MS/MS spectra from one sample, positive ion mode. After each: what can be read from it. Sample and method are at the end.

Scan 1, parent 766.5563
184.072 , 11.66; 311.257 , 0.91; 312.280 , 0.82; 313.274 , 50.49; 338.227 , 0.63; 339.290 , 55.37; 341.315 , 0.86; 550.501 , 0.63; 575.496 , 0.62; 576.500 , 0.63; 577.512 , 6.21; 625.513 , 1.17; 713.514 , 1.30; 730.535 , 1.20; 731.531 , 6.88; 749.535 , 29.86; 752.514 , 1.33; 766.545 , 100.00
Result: Composition C40H81NO10P+; not identified further. (p = 0.90). Observed at 335 s.
Peak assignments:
  m/z 749.535 C40H78O10P+ (NH3 lost)
  m/z 339.290 C21H39O3+
  m/z 313.274 C19H37O3+
  m/z 184.072 C5H15NO4P+

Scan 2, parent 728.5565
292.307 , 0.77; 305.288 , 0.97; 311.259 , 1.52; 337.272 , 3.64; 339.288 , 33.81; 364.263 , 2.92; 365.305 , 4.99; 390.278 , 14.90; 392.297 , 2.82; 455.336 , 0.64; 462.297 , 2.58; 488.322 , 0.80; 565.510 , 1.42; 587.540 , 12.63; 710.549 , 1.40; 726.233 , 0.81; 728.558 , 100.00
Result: C41H79NO7P+; most likely C41H78NO7P as [M+H]+. No structure assigned. (p = 0.97). Observed at 436 s.
Peak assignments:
  m/z 728.558 C41H79NO7P+ precursor
  m/z 710.549 C41H77NO6P+ (H2O lost)
  m/z 587.540 C39H71O3+
  m/z 462.297 C23H45NO6P+
  m/z 365.305 C23H41O3+
  m/z 339.288 C21H39O3+
  m/z 337.272 C21H37O3+
  m/z 311.259 C19H35O3+

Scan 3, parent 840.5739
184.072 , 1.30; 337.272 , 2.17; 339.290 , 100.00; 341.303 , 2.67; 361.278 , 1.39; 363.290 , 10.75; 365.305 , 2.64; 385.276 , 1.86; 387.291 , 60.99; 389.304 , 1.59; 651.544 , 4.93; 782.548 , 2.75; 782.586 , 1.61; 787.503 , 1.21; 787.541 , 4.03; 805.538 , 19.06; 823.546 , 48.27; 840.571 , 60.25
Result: Composition C46H83NO10P+; not identified further. Likely class: Glycerophospholipids. (p = 0.99). Observed at 335 s.
Peak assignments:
  m/z 840.571 C46H83NO10P+ precursor
  m/z 823.546 C46H80O10P+ (NH3 lost)
  m/z 805.538 C46H78O9P+ (H2O + NH3 lost)
  m/z 363.290 C23H39O3+
  m/z 339.290 C21H39O3+

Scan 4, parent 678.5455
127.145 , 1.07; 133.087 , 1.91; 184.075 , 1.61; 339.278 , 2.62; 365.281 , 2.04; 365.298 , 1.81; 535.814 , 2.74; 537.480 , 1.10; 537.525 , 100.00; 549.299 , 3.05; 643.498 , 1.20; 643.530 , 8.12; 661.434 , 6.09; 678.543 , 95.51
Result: Composition C37H77NO7P+; not identified further. (p = 0.98). Observed at 428 s.
Peak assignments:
  m/z 678.543 C37H77NO7P+ precursor
  m/z 537.525 C35H69O3+

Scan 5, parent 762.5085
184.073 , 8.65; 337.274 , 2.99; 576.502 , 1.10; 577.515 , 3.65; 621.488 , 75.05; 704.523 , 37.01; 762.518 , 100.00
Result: Formula only (level 4): ion C43H73NO8P+; adduct uncertain. Observed at 337 s.
Peak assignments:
  m/z 621.488 C41H65O4+
  m/z 184.073 C5H15NO4P+

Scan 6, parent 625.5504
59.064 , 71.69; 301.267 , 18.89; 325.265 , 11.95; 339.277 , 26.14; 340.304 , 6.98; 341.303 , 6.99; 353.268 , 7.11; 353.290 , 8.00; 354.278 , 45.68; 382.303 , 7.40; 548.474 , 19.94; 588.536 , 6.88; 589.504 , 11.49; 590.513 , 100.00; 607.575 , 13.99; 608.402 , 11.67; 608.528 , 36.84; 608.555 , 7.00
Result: Composition C37H73N2O5+; not identified further. Another ion of the same compound would help confirm this. (p = 0.97). Observed at 452 s.
Peak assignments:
  m/z 608.528 C37H70NO5+ (NH3 lost)
  m/z 590.513 C37H68NO4+ (H2O + NH3 lost)
  m/z 589.504 C37H67NO4+•
  m/z 353.268 C21H37O4+
  m/z 341.303 C21H41O3+
  m/z 325.265 C22H33N2+

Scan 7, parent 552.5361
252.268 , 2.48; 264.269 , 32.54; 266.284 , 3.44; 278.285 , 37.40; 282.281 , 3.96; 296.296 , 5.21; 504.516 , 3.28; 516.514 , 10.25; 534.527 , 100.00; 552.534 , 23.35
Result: Level 3: Cer 35:1;O2 | C35H69NO3 | [M+H]+. Observed at 423 s.
Peak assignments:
  m/z 552.534 C35H70NO3+ precursor
  m/z 534.527 C35H68NO2+ (H2O lost)
  m/z 516.514 C35H66NO+ (2 H2O lost)
  m/z 296.296 C19H38NO+
  m/z 278.285 C19H36N+
  m/z 264.269 C18H34N+

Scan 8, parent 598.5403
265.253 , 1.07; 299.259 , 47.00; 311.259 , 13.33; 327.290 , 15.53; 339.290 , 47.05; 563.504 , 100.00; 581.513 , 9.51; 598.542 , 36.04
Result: Fragments are those of a diacylglycerol. Mass fits DG 15:0_18:1, C36H68O5, as [M+NH4]+. Observed at 456 s.
Peak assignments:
  m/z 598.542 C36H72NO5+ precursor
  m/z 581.513 C36H69O5+ (NH3 lost)
  m/z 563.504 C36H67O4+ (H2O + NH3 lost)
  m/z 339.290 C21H39O3+
  m/z 327.290 C20H39O3+
  m/z 311.259 C19H35O3+
  m/z 299.259 C18H35O3+

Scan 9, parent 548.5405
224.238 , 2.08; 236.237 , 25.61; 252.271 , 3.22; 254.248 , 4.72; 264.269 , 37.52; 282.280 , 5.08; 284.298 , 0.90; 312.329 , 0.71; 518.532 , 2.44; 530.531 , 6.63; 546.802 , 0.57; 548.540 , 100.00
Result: Composition C36H70NO2+; not identified further. (p = 1.00). Observed at 448 s.
Peak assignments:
  m/z 548.540 C36H70NO2+ precursor
  m/z 530.531 C36H68NO+ (H2O lost)
  m/z 518.532 C35H68NO+ (CH2O lost)
  m/z 282.280 C18H36NO+
  m/z 264.269 C18H34N+
  m/z 254.248 C16H32NO+
  m/z 236.237 C16H30N+
  m/z 224.238 C15H30N+

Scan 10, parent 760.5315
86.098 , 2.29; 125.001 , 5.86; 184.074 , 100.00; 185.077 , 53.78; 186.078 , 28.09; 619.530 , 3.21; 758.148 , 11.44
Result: Lipid: PC O-36:8 (C44H74NO7P, [M+H]+). Observed at 373 s.
Peak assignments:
  m/z 184.074 C5H15NO4P+
  m/z 125.001 C2H6O4P+

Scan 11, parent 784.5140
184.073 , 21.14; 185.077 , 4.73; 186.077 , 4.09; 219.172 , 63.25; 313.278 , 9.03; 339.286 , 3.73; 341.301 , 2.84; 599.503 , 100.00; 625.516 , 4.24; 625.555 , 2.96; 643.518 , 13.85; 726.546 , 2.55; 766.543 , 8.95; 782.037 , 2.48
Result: Level 3: PS 36:4 | C42H74NO10P | [M+H]+. Observed at 338 s.
Peak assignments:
  m/z 643.518 C41H72O3P+
  m/z 625.516 C41H69O4+
  m/z 599.503 C39H67O4+

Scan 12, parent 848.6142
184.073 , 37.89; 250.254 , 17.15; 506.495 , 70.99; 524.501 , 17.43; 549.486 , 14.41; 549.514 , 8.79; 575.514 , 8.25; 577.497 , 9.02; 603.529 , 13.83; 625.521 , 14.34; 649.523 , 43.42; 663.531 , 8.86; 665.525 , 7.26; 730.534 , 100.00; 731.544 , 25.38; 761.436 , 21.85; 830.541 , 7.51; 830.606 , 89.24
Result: Unassigned. Observed at 335 s.

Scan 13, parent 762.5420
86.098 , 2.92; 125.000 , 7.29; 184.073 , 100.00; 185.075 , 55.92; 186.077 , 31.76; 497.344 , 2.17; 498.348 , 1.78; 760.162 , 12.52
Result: [M+H]+ of PC O-36:7, C44H76NO7P (rule-based lipid annotation). Observed at 398 s.
Peak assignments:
  m/z 184.073 C5H15NO4P+
  m/z 125.000 C2H6O4P+

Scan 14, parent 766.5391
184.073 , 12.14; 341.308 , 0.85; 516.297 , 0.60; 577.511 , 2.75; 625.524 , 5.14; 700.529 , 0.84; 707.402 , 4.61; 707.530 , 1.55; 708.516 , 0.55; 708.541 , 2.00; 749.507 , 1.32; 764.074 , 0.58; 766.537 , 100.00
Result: Composition C43H77NO8P+; not identified further. (p = 0.98). Observed at 323 s.
Peak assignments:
  m/z 766.537 C43H77NO8P+ precursor
  m/z 700.529 C39H75NO7P+ (C4H2O lost)
  m/z 184.073 C5H15NO4P+

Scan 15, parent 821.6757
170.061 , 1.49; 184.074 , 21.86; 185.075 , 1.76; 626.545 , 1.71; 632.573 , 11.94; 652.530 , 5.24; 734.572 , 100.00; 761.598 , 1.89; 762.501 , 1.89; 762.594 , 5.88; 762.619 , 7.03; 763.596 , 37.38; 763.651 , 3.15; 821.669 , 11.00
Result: Composition C45H94N2O8P+; not identified further. (p = 0.97). Observed at 395 s.
Peak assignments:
  m/z 821.669 C45H94N2O8P+ precursor
  m/z 763.596 C41H84N2O8P+ (C4H10 lost)
  m/z 734.572 C40H81NO8P+ (C5H13N lost)
  m/z 652.530 C35H75NO7P+
  m/z 632.573 C37H79NO4P+
  m/z 184.074 C5H15NO4P+

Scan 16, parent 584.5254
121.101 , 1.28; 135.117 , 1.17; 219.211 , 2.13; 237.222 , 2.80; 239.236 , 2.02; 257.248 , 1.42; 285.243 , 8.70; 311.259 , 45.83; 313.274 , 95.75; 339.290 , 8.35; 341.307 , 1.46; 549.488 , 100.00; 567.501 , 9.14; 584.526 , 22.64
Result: [M+NH4]+ of DG 16:0_16:1, C35H66O5 (rule-based lipid annotation). Observed at 454 s.
Peak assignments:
  m/z 584.526 C35H70NO5+ precursor
  m/z 567.501 C35H67O5+ (NH3 lost)
  m/z 549.488 C35H65O4+ (H2O + NH3 lost)
  m/z 339.290 C21H39O3+
  m/z 313.274 C19H37O3+
  m/z 311.259 C19H35O3+
  m/z 285.243 C17H33O3+

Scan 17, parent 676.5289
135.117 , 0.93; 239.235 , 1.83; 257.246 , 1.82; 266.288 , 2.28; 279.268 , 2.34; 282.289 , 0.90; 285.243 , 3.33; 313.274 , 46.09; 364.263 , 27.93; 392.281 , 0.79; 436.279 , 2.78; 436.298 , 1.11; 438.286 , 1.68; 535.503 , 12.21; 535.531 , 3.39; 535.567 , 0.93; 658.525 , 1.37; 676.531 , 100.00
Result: Tentative: PE O-32:1 (C37H74NO7P, [M+H]+). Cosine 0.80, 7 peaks. Observed at 426 s.
Peak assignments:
  m/z 676.531 C37H75NO7P+ precursor
  m/z 313.274 C19H37O3+
  m/z 285.243 C17H33O3+

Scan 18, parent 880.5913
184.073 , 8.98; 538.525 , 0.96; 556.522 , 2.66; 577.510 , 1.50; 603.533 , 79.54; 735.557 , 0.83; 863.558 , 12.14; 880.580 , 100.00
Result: PI 36:2, C45H83O13P, [M+NH4]+; phosphatidylinositol by its class-specific fragments. Observed at 359 s.
Peak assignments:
  m/z 603.533 C39H71O4+

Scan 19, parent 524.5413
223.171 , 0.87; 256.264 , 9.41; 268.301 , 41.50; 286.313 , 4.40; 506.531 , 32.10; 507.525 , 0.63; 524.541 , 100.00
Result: C34H70NO2+; most likely C34H69NO2 as [M+H]+. No structure assigned. (p = 0.99). Observed at 448 s.
Peak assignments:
  m/z 524.541 C34H70NO2+ precursor
  m/z 506.531 C34H68NO+ (H2O lost)
  m/z 268.301 C18H38N+
  m/z 256.264 C16H34NO+
Structure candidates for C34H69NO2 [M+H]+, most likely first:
  N-[(2S,3R)-3-hydroxyoctadecan-2-yl]hexadecanamide, CCCCCCCCCCCCCCCC(=O)NC(C)C(O)CCCCCCCCCCCCCCC (30%)
  none of these (70%)

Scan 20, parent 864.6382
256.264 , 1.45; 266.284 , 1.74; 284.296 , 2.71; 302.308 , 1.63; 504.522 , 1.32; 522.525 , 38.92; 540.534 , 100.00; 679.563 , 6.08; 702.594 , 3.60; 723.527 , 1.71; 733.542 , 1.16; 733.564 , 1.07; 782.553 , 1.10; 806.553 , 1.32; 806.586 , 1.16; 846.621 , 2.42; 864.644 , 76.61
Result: C46H90NO13+; most likely C46H89NO13 as [M+H]+. No structure assigned. (p = 0.95). Observed at 369 s.
Peak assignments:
  m/z 864.644 C46H90NO13+ precursor
  m/z 540.534 C34H70NO3+
  m/z 522.525 C34H68NO2+

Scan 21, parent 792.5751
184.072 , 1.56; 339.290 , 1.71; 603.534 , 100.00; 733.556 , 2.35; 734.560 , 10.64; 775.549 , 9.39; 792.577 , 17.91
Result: phosphatidylglycerol (or its isomer BMP); PG 36:2; C42H79O10P; [M+NH4]+. Observed at 367 s.
Peak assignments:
  m/z 792.577 C42H83NO10P+ precursor
  m/z 775.549 C42H80O10P+ (NH3 lost)
  m/z 603.534 C39H71O4+

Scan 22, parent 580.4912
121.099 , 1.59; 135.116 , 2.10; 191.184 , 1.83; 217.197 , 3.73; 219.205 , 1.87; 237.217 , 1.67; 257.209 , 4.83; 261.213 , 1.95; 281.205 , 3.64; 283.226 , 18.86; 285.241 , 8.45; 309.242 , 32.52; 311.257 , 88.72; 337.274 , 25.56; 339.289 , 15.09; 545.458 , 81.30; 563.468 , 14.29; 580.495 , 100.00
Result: Fragments are those of a diacylglycerol. Mass fits DG 32:3, C35H62O5, as [M+NH4]+. Observed at 403 s.
Peak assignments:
  m/z 580.495 C35H66NO5+ precursor
  m/z 563.468 C35H63O5+ (NH3 lost)
  m/z 545.458 C35H61O4+ (H2O + NH3 lost)
  m/z 339.289 C21H39O3+
  m/z 337.274 C21H37O3+
  m/z 311.257 C19H35O3+
  m/z 309.242 C19H33O3+
  m/z 283.226 C17H31O3+

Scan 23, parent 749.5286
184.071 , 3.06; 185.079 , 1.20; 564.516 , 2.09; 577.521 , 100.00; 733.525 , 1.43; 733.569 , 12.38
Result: C40H78O10P+; most likely C40H77O10P as [M+H]+. No structure assigned. (p = 0.94). Observed at 360 s.
Peak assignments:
  m/z 577.521 C37H69O4+

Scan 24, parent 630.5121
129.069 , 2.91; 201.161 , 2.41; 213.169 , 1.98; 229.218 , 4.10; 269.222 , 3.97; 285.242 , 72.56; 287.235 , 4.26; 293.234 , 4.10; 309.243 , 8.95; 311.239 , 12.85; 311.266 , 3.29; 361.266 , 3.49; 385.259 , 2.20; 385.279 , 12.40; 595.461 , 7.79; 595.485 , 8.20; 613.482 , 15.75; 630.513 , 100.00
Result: Best ion formula, uncertain: C39H68NO5+. Observed at 413 s.
Peak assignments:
  m/z 630.513 C39H68NO5+ precursor
  m/z 613.482 C39H65O5+ (NH3 lost)
  m/z 309.243 C19H33O3+
  m/z 287.235 C20H31O+
  m/z 285.242 C17H33O3+

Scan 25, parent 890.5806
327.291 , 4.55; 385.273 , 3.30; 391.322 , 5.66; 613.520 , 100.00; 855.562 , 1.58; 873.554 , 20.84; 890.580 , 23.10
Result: Lipid: PI 37:4 (C46H81O13P, [M+NH4]+). Observed at 339 s.
Peak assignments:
  m/z 890.580 C46H85NO13P+ precursor
  m/z 613.520 C40H69O4+
  m/z 391.322 C25H43O3+
  m/z 327.291 C20H39O3+

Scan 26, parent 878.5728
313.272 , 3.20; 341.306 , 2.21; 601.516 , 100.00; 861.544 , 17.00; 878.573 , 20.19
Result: C45H85NO13P+; most likely C45H81O13P as [M+NH4]+. No structure assigned. (p = 1.00). Observed at 348 s.
Peak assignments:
  m/z 878.573 C45H85NO13P+ precursor
  m/z 861.544 C45H82O13P+ (NH3 lost)
  m/z 601.516 C39H69O4+

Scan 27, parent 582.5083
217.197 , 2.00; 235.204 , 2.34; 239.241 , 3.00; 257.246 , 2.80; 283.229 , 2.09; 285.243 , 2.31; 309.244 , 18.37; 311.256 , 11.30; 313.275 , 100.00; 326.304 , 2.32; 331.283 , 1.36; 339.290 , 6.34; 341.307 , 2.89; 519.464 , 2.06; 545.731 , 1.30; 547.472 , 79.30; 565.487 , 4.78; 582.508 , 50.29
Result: Lipid: DG 32:2 (C35H64O5, [M+NH4]+). Observed at 442 s.
Peak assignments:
  m/z 582.508 C35H68NO5+ precursor
  m/z 547.472 C35H63O4+ (H2O + NH3 lost)
  m/z 339.290 C21H39O3+
  m/z 313.275 C19H37O3+
  m/z 311.256 C19H35O3+
  m/z 309.244 C19H33O3+

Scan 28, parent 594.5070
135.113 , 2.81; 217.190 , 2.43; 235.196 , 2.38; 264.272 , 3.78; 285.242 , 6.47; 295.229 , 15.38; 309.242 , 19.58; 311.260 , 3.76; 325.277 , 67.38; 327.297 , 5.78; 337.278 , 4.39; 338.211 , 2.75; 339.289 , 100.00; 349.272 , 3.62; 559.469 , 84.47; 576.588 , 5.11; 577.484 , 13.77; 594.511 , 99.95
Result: Composition C36H68NO5+; not identified further. (p = 0.98). Observed at 426 s.
Peak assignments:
  m/z 594.511 C36H68NO5+ precursor
  m/z 577.484 C36H65O5+ (NH3 lost)
  m/z 559.469 C36H63O4+ (H2O + NH3 lost)
  m/z 339.289 C21H39O3+
  m/z 325.277 C23H35N+•
  m/z 309.242 C19H33O3+
  m/z 295.229 C21H29N+•
  m/z 285.242 C17H33O3+

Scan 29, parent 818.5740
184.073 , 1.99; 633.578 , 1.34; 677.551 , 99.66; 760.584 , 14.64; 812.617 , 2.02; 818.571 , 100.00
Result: phosphatidylethanolamine; PE 42:7; C47H80NO8P; [M+H]+. Observed at 415 s.
Peak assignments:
  m/z 818.571 C47H81NO8P+ precursor
  m/z 677.551 C45H73O4+

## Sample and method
Sample origin: Homo sapiens
Time: 24 hours
Dose: 200 uM
Medium: delipidated serum DMEM
Strain: HuH-7_Lok
Material: cells
Method: positive mode QTOF
Genotype: empty vector
Treatment: BSA-oleic acid
Study: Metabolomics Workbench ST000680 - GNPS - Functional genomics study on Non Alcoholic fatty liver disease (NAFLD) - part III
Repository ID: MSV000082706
